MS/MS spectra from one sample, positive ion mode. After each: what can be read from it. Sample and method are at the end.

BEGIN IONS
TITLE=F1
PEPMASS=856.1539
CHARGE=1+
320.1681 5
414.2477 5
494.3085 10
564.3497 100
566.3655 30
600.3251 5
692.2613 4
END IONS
No annotation. RT = 8.6 min

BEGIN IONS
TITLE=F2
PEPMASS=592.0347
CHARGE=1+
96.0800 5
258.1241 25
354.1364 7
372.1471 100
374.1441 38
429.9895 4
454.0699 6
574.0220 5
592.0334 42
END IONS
No annotation. RT = 7.6 min

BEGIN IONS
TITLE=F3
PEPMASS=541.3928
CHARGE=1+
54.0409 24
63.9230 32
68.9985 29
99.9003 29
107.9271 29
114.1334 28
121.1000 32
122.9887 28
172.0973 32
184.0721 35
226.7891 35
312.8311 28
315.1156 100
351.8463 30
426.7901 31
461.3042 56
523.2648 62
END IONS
No annotation. RT = 7.8 min

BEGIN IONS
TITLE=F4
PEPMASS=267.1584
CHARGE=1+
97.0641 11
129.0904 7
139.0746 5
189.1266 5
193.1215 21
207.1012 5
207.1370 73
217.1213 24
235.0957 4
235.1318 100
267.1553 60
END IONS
Not annotated. RT = 6.9 min

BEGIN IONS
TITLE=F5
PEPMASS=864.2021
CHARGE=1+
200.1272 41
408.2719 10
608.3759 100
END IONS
No confident match or formula. RT = 8.2 min

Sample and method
Source given for the study: environmental samples
Instrument: LTQ Orbitrap Elite
Material: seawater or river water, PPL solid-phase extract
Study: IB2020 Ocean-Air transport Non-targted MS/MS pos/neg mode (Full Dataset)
